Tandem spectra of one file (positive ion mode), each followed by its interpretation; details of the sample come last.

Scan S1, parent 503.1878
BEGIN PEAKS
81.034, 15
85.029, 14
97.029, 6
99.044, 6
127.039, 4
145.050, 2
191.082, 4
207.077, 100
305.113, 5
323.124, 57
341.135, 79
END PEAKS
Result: C21H31N2O12+; most likely C21H30N2O12 as [M+H]+. No structure assigned. It comes off at 102 s.
Peaks: 81.034 C5H5O+ | 85.029 C4H5O2+ | 97.029 C5H5O2+ | 99.044 C5H7O2+ | 127.039 C6H7O3+ | 207.077 C10H11N2O3+ | 305.113 C15H17N2O5+ | 323.124 C15H19N2O6+ | 341.135 C15H21N2O7+

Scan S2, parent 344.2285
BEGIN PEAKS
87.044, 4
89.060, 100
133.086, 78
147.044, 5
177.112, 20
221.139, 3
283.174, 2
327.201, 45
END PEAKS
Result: [M+NH4]+ of C14H30O8: heptaethylene glycol, OCCOCCOCCOCCOCCOCCOCCO. Likely class: Organooxygen compounds. It comes off at 107 s.
Peaks: 87.044 C4H7O2+ | 89.060 C4H9O2+ from *CCOCCO | 133.086 C6H13O3+ from *CCOCCOCCO | 147.044 C9H7O2+ | 177.112 C8H17O4+ from *CCOCCOCCOCCO | 327.201 C14H31O8+
Ranked candidates for C14H30O8 [M+NH4]+: heptaethylene glycol, OCCOCCOCCOCCOCCOCCOCCO, p=96% | something else, p=4%

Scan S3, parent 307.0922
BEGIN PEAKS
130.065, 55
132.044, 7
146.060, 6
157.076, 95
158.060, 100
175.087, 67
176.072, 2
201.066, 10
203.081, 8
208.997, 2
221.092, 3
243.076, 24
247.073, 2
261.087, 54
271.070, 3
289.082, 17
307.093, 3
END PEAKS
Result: C14H15N2O6+; most likely C14H14N2O6 as [M+H]+. No structure assigned. It comes off at 108 s.
Peaks: 130.065 C9H8N+ | 132.044 C8H6NO+ | 146.060 C9H8NO+ | 157.076 C10H9N2+ | 158.060 C10H8NO+ | 175.087 C10H11N2O+ | 201.066 C11H9N2O2+ | 203.081 C11H11N2O2+ | 243.076 C13H11N2O3+ | 261.087 C13H13N2O4+ | 289.082 C14H13N2O5+ | 307.093 precursor

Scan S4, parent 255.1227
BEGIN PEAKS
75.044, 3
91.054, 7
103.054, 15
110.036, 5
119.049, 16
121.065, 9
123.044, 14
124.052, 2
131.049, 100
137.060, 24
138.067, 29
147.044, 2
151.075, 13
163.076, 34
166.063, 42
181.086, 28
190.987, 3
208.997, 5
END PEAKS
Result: C13H19O5+; most likely C13H18O5 as [M+H]+. No structure assigned. It comes off at 108 s.
Peaks: 91.054 C7H7+ | 103.054 C8H7+ | 119.049 C8H7O+ | 121.065 C8H9O+ | 123.044 C7H7O2+ | 131.049 C9H7O+ | 137.060 C8H9O2+ | 138.067 C8H10O2+• | 151.075 C9H11O2+ | 163.076 C10H11O2+ | 166.063 C9H10O3+• | 181.086 C10H13O3+

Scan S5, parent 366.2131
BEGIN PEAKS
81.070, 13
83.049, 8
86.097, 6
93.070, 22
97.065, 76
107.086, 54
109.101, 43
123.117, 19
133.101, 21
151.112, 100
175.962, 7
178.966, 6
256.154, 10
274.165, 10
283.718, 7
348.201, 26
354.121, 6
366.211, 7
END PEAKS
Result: Tentative composition C16H32NO8+. It comes off at 110 s.
Peaks: 81.070 C6H9+ | 83.049 C5H7O+ | 86.097 C5H12N+ | 93.070 C7H9+ | 97.065 C6H9O+ | 107.086 C8H11+ | 109.101 C8H13+ | 123.117 C9H15+ | 133.101 C10H13+ | 151.112 C10H15O+ | 256.154 C13H22NO4+ | 274.165 C13H24NO5+ | 348.201 C16H30NO7+ | 366.211 precursor

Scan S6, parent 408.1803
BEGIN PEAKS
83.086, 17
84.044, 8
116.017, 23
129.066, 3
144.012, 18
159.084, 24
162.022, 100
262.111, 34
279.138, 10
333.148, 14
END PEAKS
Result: C16H30N3O7S+; most likely C16H29N3O7S as [M+H]+. No structure assigned. Likely class: Carboxylic acids and derivatives. It comes off at 111 s.
Peaks: 83.086 C6H11+ | 84.044 C4H6NO+ | 116.017 C4H6NOS+ | 144.012 C5H6NO2S+ | 159.084 C8H15OS+ | 162.022 C5H8NO3S+ | 262.111 C11H20NO4S+ | 279.138 C11H23N2O4S+ | 333.148 C14H25N2O5S+
Ranked candidates for C16H29N3O7S [M+H]+: CCCC(CCO)SCC(NC(=O)CCC(N)C(=O)O)C(=O)NCC(=O)O, p=30% | something else, p=70%

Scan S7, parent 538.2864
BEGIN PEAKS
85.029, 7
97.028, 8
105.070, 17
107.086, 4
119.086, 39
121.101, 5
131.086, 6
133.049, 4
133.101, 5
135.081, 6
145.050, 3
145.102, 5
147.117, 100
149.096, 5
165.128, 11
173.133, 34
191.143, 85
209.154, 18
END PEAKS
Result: C24H44NO12+; most likely C24H40O12 as [M+NH4]+. No structure assigned. It comes off at 112 s.
Peaks: 85.029 C4H5O2+ | 97.028 C5H5O2+ | 105.070 C8H9+ | 107.086 C8H11+ | 119.086 C9H11+ | 121.101 C9H13+ | 131.086 C10H11+ | 133.049 C5H9O4+ | 133.101 C10H13+ | 135.081 C9H11O+ | 145.102 C11H13+ | 147.117 C11H15+ | 149.096 C10H13O+ | 165.128 C11H17O+ | 173.133 C13H17+ | 191.143 C13H19O+ | 209.154 C13H21O2+

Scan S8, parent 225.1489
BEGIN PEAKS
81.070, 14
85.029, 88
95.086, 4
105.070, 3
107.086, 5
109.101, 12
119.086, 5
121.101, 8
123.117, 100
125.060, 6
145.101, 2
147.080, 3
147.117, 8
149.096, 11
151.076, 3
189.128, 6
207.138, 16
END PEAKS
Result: Composition C13H21O3+; not identified further. It comes off at 112 s.
Peaks: 81.070 C6H9+ | 85.029 C4H5O2+ | 95.086 C7H11+ | 107.086 C8H11+ | 109.101 C8H13+ | 119.086 C9H11+ | 121.101 C9H13+ | 123.117 C9H15+ | 125.060 C7H9O2+ | 147.117 C11H15+ | 149.096 C10H13O+ | 189.128 C13H17O+ | 207.138 C13H19O2+

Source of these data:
Organism or sample type: Cucumis melo
MS platform: Q Exactive
Sample: treatment: uninoculated control; material: stem 1
Project: bacterized plants
Tags: Bacterized plants
